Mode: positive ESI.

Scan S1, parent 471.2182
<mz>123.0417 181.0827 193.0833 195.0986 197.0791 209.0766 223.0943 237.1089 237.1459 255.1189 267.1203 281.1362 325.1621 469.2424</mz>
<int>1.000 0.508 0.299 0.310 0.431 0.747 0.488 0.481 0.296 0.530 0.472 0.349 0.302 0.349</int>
Not annotated. Observed at 716 s.

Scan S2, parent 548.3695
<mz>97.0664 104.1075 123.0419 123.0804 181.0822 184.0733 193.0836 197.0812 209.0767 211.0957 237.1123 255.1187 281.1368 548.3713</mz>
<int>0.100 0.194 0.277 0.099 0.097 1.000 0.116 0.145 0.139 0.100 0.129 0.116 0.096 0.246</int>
[M+H]+ of LPC 20:2, C28H54NO7P (rule-based lipid annotation). Observed at 414 s.
Assigned peaks: m/z 548.3713 C28H55NO7P+ (precursor); m/z 211.0957 C11H15O4+; m/z 184.0733 C5H15NO4P+; m/z 104.1075 C5H14NO+

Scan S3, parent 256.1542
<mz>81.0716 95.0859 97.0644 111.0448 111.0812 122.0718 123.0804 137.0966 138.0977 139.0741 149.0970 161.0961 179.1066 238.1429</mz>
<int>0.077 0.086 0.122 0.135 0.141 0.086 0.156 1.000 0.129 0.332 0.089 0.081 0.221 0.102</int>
Composition C13H22NO4+; not identified further. Observed at 566 s.
Assigned peaks: m/z 238.1429 C13H20NO3+; m/z 179.1066 C11H15O2+; m/z 161.0961 C11H13O+; m/z 149.0970 C10H13O+; m/z 137.0966 C9H13O+; m/z 111.0812 C7H11O+; m/z 111.0448 C6H7O2+; m/z 97.0644 C6H9O+; m/z 95.0859 C7H11+

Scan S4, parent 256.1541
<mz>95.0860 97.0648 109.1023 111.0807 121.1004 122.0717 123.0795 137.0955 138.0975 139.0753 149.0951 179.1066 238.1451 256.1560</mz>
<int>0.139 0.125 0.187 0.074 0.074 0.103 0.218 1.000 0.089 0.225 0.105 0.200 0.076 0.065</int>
Composition C13H22NO4+; not identified further. Observed at 599 s.
Assigned peaks: m/z 256.1560 C13H22NO4+ (precursor); m/z 179.1066 C11H15O2+; m/z 139.0753 C8H11O2+; m/z 137.0955 C9H13O+; m/z 122.0717 C8H10O+•; m/z 121.1004 C9H13+; m/z 111.0807 C7H11O+; m/z 97.0648 C6H9O+; m/z 95.0860 C7H11+

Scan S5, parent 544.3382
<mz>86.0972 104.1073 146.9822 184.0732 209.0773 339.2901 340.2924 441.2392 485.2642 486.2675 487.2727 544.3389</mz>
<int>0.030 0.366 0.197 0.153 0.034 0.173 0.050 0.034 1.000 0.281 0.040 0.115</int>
Ion C26H52NNaO7P+, likely [M+Na]+ of C26H52NO7P; structure open. Class: Glycerophospholipids. Observed at 402 s.
Assigned peaks: m/z 544.3389 C26H52NNaO7P+ (precursor); m/z 485.2642 C23H43NaO7P+; m/z 339.2901 C21H39O3+; m/z 146.9822 C2H5NaO4P+; m/z 104.1073 C5H14NO+

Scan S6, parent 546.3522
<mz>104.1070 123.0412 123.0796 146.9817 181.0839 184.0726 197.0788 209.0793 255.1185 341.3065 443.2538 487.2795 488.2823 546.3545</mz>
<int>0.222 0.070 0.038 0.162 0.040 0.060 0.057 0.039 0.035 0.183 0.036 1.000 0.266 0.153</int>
Tentative: LPC 18:0 (C26H54NO7P, [M+Na]+). Belongs to lysophosphatidylcholine. Observed at 430 s.
Assigned peaks: m/z 546.3545 C26H54NNaO7P+ (precursor); m/z 487.2795 C23H45NaO7P+; m/z 341.3065 C21H41O3+; m/z 146.9817 C2H5NaO4P+; m/z 104.1070 C5H14NO+

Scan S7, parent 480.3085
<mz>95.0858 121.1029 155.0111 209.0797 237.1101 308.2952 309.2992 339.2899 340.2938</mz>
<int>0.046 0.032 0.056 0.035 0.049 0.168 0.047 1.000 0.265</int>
Level 3: LPE 18:1 | C23H46NO7P | [M+H]+. The chain is known only by its carbons and double bonds. Observed at 395 s.
Assigned peaks: m/z 339.2899 C21H39O3+; m/z 308.2952 C20H38NO+; m/z 155.0111 C3H8O5P+; m/z 95.0858 C7H11+

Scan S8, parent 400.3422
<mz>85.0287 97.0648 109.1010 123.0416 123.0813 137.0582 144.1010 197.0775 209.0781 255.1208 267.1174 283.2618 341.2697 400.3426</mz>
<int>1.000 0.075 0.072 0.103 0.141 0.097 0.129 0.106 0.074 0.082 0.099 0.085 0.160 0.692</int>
Fragments are those of a acylcarnitine. Mass fits CAR 16:0, C23H45NO4, as [M+H]+. Observed at 419 s.
Assigned peaks: m/z 400.3426 C23H46NO4+ (precursor); m/z 341.2697 C20H37O4+; m/z 109.1010 C8H13+; m/z 97.0648 C6H9O+; m/z 85.0287 C4H5O2+

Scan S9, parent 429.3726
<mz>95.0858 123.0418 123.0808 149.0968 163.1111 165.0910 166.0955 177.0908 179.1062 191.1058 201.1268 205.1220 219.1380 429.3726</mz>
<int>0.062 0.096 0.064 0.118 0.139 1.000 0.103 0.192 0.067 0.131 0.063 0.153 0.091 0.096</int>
Composition C29H49O2+; not identified further. Class: Prenol lipids. Observed at 598 s.
Assigned peaks: m/z 429.3726 C29H49O2+ (precursor); m/z 219.1380 C14H19O2+; m/z 205.1220 C13H17O2+; m/z 201.1268 C14H17O+; m/z 191.1058 C12H15O2+; m/z 179.1062 C11H15O2+; m/z 165.0910 C10H13O2+; m/z 163.1111 C11H15O+; m/z 149.0968 C10H13O+; m/z 95.0858 C7H11+
Possible structures for C29H48O2 [M+H]+ (probability): Cc1c(C)c2c(c(C)c1O)CCC(C)(C=CCC(C)CCCC(C)CCCC(C)C)O2 26%; something else 74%

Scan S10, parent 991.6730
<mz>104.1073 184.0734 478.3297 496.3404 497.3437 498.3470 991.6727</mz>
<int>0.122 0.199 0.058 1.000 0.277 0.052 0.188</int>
Composition C48H101N2O14P2+; not identified further. Class: Glycerophospholipids. Observed at 391 s.
Assigned peaks: m/z 991.6727 C48H101N2O14P2+ (precursor); m/z 478.3297 C24H49NO6P+; m/z 184.0734 C5H15NO4P+; m/z 104.1073 C5H14NO+

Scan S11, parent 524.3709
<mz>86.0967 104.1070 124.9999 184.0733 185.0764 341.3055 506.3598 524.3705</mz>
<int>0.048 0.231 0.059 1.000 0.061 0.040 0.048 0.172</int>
[M+H]+ of LPC 18:0, C26H54NO7P (rule-based lipid annotation). Observed at 429 s.
Assigned peaks: m/z 524.3705 C26H55NO7P+ (precursor); m/z 506.3598 C26H53NO6P+; m/z 184.0733 C5H15NO4P+; m/z 124.9999 C2H6O4P+; m/z 104.1070 C5H14NO+; m/z 86.0967 C5H12N+

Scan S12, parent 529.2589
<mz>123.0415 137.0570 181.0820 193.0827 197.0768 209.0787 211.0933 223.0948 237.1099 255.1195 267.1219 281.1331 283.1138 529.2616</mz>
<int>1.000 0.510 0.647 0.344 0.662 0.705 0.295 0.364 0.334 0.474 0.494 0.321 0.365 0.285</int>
Unassigned. Observed at 702 s.

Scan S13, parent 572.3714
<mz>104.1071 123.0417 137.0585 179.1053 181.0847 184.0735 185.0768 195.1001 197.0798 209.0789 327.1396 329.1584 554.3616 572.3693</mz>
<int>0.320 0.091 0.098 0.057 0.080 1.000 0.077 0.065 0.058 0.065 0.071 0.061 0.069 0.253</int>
lysophosphatidylcholine; LPC 22:4; C30H54NO7P; [M+H]+. The chain is known only by its carbons and double bonds. Observed at 406 s.
Assigned peaks: m/z 572.3693 C30H55NO7P+ (precursor); m/z 554.3616 C30H53NO6P+; m/z 184.0735 C5H15NO4P+; m/z 104.1071 C5H14NO+

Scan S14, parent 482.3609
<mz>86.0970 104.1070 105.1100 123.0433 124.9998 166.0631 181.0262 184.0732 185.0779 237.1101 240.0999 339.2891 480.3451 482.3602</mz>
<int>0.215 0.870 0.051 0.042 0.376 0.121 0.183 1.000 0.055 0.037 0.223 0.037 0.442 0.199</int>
Level 3: C24H52NO6P | [M+H]+ | LPC O-16:0 or isomer. (ether lysophosphatidylcholine). Observed at 402 s.
Assigned peaks: m/z 482.3602 C24H53NO6P+ (precursor); m/z 184.0732 C5H15NO4P+; m/z 166.0631 C5H13NO3P+; m/z 124.9998 C2H6O4P+; m/z 104.1070 C5H14NO+; m/z 86.0970 C5H12N+

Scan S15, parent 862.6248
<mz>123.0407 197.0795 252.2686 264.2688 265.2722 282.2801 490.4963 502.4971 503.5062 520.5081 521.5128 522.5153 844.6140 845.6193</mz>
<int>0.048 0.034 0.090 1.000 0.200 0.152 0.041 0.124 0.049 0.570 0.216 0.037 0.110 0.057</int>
C46H87NO13, seen as [M+H]+: Hex2Cer 18:1;O2/16:0. Belongs to dihexosylceramide. Observed at 568 s.
Assigned peaks: m/z 844.6140 C46H86NO12+; m/z 520.5081 C34H66NO2+; m/z 502.4971 C34H64NO+; m/z 282.2801 C18H36NO+; m/z 264.2688 C18H34N+; m/z 252.2686 C17H34N+

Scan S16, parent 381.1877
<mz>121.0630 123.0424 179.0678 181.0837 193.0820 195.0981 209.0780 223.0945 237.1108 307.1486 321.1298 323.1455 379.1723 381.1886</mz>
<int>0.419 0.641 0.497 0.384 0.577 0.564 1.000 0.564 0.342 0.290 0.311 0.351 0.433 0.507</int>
Ion C18H30NaO7+, likely [M+Na]+ of C18H30O7; structure open. Observed at 721 s.
Assigned peaks: m/z 381.1886 C18H30NaO7+ (precursor); m/z 323.1455 C15H24NaO6+; m/z 321.1298 C15H22NaO6+; m/z 121.0630 C6H10NaO+

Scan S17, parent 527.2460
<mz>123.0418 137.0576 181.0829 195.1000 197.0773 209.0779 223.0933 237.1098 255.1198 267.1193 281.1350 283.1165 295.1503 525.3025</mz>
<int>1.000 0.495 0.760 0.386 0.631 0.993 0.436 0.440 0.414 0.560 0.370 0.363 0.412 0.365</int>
No confident match or formula. Observed at 705 s.

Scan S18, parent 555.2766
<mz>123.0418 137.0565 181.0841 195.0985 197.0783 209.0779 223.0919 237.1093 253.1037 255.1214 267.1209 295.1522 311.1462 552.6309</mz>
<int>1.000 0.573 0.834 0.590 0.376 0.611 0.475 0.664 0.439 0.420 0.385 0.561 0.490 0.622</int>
No annotation. Observed at 721 s.

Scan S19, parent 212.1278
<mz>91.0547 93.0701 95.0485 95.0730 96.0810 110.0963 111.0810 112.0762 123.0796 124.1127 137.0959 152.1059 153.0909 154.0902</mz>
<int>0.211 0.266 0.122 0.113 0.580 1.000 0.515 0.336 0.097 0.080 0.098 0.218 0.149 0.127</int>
Composition C11H18NO3+; not identified further. Observed at 729 s.
Assigned peaks: m/z 153.0909 C9H13O2+; m/z 137.0959 C9H13O+; m/z 124.1127 C8H14N+; m/z 112.0762 C6H10NO+; m/z 111.0810 C7H11O+; m/z 110.0963 C7H12N+; m/z 96.0810 C6H10N+; m/z 95.0485 C6H7O+; m/z 93.0701 C7H9+; m/z 91.0547 C7H7+

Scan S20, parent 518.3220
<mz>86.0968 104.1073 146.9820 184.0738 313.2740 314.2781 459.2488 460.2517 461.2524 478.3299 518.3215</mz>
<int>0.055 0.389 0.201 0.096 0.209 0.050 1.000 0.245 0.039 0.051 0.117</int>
C24H50NO7P, [M+Na]+: LPC 16:0 or an isomer (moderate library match). Compound class: lysophosphatidylcholine. Observed at 390 s.
Assigned peaks: m/z 518.3215 C24H50NNaO7P+ (precursor); m/z 459.2488 C21H41NaO7P+; m/z 313.2740 C19H37O3+; m/z 146.9820 C2H5NaO4P+; m/z 104.1073 C5H14NO+; m/z 86.0968 C5H12N+

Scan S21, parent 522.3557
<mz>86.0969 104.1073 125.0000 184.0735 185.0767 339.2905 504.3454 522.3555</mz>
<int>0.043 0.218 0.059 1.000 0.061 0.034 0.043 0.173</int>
Fragments are those of a lysophosphatidylcholine. Mass fits LPC 18:1, C26H52NO7P, as [M+H]+. Double-bond position and branching are not determined. Observed at 400 s.
Assigned peaks: m/z 522.3555 C26H53NO7P+ (precursor); m/z 504.3454 C26H51NO6P+; m/z 184.0735 C5H15NO4P+; m/z 125.0000 C2H6O4P+; m/z 104.1073 C5H14NO+; m/z 86.0969 C5H12N+

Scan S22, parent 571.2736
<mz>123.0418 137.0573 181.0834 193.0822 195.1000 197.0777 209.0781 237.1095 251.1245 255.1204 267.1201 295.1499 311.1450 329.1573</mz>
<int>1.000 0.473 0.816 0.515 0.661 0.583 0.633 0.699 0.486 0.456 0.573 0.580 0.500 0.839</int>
Unknown. Observed at 547 s.

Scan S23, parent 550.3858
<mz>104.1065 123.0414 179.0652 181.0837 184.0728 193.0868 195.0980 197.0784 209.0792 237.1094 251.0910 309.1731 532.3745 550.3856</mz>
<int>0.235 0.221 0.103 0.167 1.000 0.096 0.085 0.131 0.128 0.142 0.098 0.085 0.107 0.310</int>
Level 3: LPC 20:1 | C28H56NO7P | [M+H]+. Observed at 438 s.
Assigned peaks: m/z 550.3856 C28H57NO7P+ (precursor); m/z 532.3745 C28H55NO6P+; m/z 193.0868 C11H13O3+; m/z 184.0728 C5H15NO4P+; m/z 104.1065 C5H14NO+

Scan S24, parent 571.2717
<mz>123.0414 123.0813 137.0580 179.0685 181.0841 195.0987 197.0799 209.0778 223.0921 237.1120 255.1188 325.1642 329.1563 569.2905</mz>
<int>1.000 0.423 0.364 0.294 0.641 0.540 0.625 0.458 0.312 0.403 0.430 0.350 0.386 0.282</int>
Unknown. Observed at 522 s.

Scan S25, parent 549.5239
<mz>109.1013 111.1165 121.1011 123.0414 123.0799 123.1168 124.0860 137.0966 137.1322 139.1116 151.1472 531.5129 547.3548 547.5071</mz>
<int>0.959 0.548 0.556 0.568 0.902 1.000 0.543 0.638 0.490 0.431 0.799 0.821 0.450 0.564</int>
Precursor ion composition C36H69O3+; no structure assigned. Observed at 623 s.
Assigned peaks: m/z 531.5129 C36H67O2+; m/z 139.1116 C9H15O+; m/z 137.1322 C10H17+; m/z 137.0966 C9H13O+; m/z 123.1168 C9H15+; m/z 121.1011 C9H13+; m/z 111.1165 C8H15+; m/z 109.1013 C8H13+

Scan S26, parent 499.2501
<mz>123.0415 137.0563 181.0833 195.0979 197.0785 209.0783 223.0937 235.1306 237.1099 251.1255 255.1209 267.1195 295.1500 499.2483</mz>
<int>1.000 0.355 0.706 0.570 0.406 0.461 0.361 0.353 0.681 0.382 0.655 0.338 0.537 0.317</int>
No annotation. Observed at 726 s.

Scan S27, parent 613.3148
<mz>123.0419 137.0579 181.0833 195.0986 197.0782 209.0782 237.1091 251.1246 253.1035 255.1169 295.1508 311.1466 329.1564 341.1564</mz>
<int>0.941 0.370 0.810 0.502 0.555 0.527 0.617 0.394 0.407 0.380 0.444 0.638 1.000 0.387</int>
Unknown. Observed at 702 s.

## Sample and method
Organism: Homo sapiens
Mass spectrometer: maXis
Preparation in this study: Plasma extracted with methanol, resuspended in 50% methanol; RP-HPLC C18 column, LC-MS/MS on maXis.
Sample metadata: method: RP-HPLC C18, LC-MS/MS, maXis; material: plasma; dose: 1x dilution; extract: methanol, resuspended in 50% methanol
Study: HE test - plasma - untargeted MS
